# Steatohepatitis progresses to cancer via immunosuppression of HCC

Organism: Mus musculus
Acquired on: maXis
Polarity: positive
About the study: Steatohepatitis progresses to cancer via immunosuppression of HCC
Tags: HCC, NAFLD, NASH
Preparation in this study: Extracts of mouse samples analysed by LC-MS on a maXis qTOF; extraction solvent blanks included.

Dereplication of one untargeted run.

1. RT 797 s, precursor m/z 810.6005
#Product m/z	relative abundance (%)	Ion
184.071	100	C5H15NO4P+
810.596	36	precursor
185.072	7
124.998	4
184.041	3
807.546	2
135.115	2
524.384	2
808.601	2
469.260	2
503.319	2
159.084	2
524.271	2
383.356	2
782.568	2
279.222	1
86.093	1
527.336	1
627.541	1
729.094	1
475.374	1
497.395	1
Annotation?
Lipid: PC 38:4 (C46H84NO8P, [M+H]+).

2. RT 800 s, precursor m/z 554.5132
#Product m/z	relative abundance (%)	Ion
536.502	100	C34H66NO3+ loss of H2O
264.267	100	C18H34N+
537.508	27
252.268	23	C17H34N+
518.489	20	C34H64NO2+ loss of 2 H2O
265.269	18
282.275	13	C18H36NO+
538.512	11
519.492	5
250.253	5
506.491	4	C33H64NO2+ loss of CH4O2
266.271	4
536.447	4
300.286	3
142.935	3
256.263	3
283.270	3
488.490	3
520.488	2
515.489	2
554.513	2	precursor
249.970	2
What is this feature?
Likely formula C34H67NO4 ([M+H]+, ion C34H68NO4+). Class: Organooxygen compounds.

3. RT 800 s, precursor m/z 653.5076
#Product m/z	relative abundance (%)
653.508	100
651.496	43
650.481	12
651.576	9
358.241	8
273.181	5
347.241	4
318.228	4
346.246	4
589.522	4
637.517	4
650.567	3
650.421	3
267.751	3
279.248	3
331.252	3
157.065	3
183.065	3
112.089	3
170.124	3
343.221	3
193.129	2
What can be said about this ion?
No annotation.

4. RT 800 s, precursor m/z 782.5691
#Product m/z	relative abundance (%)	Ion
782.565	100	precursor
184.070	88
146.980	32	C2H5NaO4P+
723.495	27
599.498	13
600.507	11
577.520	11
780.558	7
724.501	6
184.043	6
779.518	6
185.069	5
578.514	5
601.501	4
779.586	4
725.493	4
86.096	3
165.098	3
679.535	3
778.578	3
780.638	3
499.349	3
Best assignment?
The ion is C42H82NNaO8P+. Class: Glycerophospholipids.

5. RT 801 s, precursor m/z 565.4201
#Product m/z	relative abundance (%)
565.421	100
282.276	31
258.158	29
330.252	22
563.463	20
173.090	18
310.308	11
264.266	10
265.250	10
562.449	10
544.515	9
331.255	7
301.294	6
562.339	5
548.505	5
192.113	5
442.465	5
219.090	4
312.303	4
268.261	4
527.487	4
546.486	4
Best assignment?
No confident match or formula.

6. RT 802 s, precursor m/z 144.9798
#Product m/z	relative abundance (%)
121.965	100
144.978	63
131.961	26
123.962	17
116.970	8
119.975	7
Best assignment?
Unknown.

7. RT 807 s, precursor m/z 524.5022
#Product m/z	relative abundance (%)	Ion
250.252	100	C17H32N+
506.492	95	C33H64NO2+ loss of H2O
264.267	41	C18H34N+
507.496	33
251.256	19
238.250	10	C16H32N+
268.263	9	C17H34NO+
282.280	9
265.273	8
488.485	7
522.601	7
489.482	7
264.232	6	C17H30NO+
233.223	5	C17H29+
508.515	5
211.197	5
283.278	4
291.167	4
256.253	3
252.265	3
263.315	3
509.512	3
Annotation?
Likely formula C33H65NO3 ([M+H]+, ion C33H66NO3+). Class: Sphingolipids.

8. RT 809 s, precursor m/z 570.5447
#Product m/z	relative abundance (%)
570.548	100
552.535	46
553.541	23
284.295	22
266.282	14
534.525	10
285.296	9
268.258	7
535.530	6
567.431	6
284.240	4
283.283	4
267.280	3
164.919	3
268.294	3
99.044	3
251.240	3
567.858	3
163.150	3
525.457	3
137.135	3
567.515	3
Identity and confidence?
Unknown.

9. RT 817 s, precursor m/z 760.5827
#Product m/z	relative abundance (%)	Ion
184.071	100	C5H15NO4P+
760.584	47	precursor
185.075	5
757.550	2
166.060	2
124.997	2
Which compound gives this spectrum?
PC 34:1, C42H82NO8P, [M+H]+; phosphatidylcholine by its class-specific fragments.

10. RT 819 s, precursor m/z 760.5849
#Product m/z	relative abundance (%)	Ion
184.071	100	C5H15NO4P+
760.583	63	precursor
185.074	10
757.559	4
124.998	4	C2H6O4P+
758.561	2
186.076	2
756.549	2
758.493	1
What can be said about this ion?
Lipid: PC 34:1 (C42H82NO8P, [M+H]+).

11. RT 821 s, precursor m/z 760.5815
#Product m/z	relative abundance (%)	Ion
184.071	100	C5H15NO4P+
760.585	52	precursor
185.072	7
124.997	4	C2H6O4P+
758.562	3
757.551	2
165.125	2
186.079	1
114.145	1
166.071	1
Best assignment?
Level 3: PC 34:1 | C42H82NO8P | [M+H]+.

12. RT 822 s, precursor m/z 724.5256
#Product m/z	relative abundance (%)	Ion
724.525	100	precursor
361.271	71	C23H37O3+
364.260	31
583.510	28
362.277	23
584.507	14	C35H71NO3P+
484.280	14	C25H43NO6P+
365.265	8
279.264	7	C19H35O+
266.280	7	C18H36N+
330.276	5	C22H36NO+
145.099	5	C11H13+
119.083	4
91.054	4	C7H7+
133.100	3	C10H13+
81.070	3	C6H9+
722.531	3
171.112	3
95.085	3	C7H11+
131.080	3
722.579	3
121.099	3
Identity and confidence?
Likely formula C41H74NO7P ([M+H]+, ion C41H75NO7P+). Class: Glycerophospholipids.

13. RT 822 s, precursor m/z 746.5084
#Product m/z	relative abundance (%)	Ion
746.508	100	precursor
184.073	37
703.461	23	C39H69NaO7P+ loss of C2H5N
704.466	22
164.006	20	C2H8NNaO4P+
744.851	18
601.522	16
605.496	16
602.516	15
120.963	12
364.253	11
743.538	9
744.583	9
81.070	8	C6H9+
279.263	8
605.560	8
606.481	7
709.370	7
583.501	7
399.223	6
463.224	6
386.246	5
Best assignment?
The ion is C41H74NNaO7P+. Class: Glycerophospholipids. This ion alone may not settle the call.

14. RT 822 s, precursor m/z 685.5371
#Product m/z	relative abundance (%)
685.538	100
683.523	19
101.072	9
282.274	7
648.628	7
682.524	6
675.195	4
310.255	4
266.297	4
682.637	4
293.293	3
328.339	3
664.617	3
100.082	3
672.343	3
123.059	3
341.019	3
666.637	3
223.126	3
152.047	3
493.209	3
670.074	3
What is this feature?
No annotation.

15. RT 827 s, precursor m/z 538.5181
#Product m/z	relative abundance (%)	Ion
264.265	100	C18H34N+
520.506	91	C34H66NO2+ loss of H2O
521.504	27
282.278	21	C18H36NO+
265.269	17
252.266	9	C17H34N+
522.509	6
502.497	5	C34H64NO+ loss of 2 H2O
256.263	4	C16H34NO+
491.502	4
503.514	3
253.266	3
284.286	3
121.099	3
266.267	2
148.060	2
253.128	2
489.441	2
153.066	2
83.086	2
179.138	2
82.066	2
What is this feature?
Cer 18:1;O2/16:0, C34H67NO3, [M+H]+; ceramide by its class-specific fragments.

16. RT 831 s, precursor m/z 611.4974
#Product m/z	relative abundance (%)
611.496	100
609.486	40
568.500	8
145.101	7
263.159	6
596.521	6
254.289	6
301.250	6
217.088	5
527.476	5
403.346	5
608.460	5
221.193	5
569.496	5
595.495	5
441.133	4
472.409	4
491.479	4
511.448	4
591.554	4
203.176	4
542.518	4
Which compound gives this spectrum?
Unassigned.

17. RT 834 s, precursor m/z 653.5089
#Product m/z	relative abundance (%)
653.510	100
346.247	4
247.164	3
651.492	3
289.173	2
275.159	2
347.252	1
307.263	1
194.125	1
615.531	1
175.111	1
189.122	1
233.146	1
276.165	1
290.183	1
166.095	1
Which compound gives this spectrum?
No annotation.

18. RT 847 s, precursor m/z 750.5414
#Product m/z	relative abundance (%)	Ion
750.543	100	precursor
361.268	78	C23H37O3+
747.512	34
609.521	32	C41H69O3+
390.274	30
748.517	23
184.071	21	C5H15NO4P+
345.231	21
704.471	18
362.274	17
164.004	16
747.627	15
484.281	14	C25H43NO6P+
685.542	13
610.525	13
746.506	13
606.492	12	C37H69NO3P+
710.379	11
121.099	11	C9H13+
679.525	10
203.176	9	C15H23+
363.275	9
Identity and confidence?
The ion is C43H77NO7P+. Class: Glycerophospholipids.

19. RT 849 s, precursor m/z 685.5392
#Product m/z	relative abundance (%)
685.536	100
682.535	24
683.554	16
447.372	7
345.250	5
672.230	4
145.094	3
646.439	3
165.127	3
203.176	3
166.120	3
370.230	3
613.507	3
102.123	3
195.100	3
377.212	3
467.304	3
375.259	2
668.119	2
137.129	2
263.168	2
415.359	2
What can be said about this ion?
Unknown.

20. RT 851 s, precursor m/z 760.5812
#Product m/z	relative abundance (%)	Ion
184.070	100	C5H15NO4P+
760.582	32	precursor
264.265	8	C18H34N+
185.075	4
124.996	4
265.270	3
576.575	3
577.569	3
757.534	3
758.622	2
758.503	2
757.601	2
738.620	2
756.549	2
739.603	2
186.078	2
88.933	1
461.191	1
105.034	1
282.271	1
470.325	1
637.419	1
What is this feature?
Level 3: PC 34:1 | C42H82NO8P | [M+H]+.

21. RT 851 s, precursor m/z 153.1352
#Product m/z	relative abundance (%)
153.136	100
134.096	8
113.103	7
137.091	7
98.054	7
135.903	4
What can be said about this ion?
No confident match or formula.

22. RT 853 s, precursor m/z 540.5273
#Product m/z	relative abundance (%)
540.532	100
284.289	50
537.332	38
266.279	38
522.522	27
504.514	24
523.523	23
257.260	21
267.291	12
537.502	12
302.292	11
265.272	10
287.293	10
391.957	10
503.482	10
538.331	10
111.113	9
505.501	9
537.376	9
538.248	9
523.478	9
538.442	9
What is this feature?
No confident match or formula.

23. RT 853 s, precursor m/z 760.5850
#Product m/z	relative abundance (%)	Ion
184.071	100	C5H15NO4P+
760.583	70	precursor
185.073	12
757.548	9
264.262	7
758.585	5
124.998	5	C2H6O4P+
577.566	4
739.605	4
757.644	4
186.074	3
236.236	3
756.548	2
595.573	2
669.957	2
758.659	2
756.202	2
265.266	2
266.278	2
380.254	2
744.823	2
101.070	2
Identity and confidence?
Level 3: PC 34:1 | C42H82NO8P | [M+H]+.

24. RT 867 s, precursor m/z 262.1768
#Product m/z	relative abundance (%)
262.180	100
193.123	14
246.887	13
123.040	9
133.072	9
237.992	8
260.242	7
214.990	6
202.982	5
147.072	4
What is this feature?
No confident match or formula.

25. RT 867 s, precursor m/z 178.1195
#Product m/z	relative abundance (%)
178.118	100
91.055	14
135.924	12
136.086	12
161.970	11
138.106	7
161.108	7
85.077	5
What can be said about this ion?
No annotation.
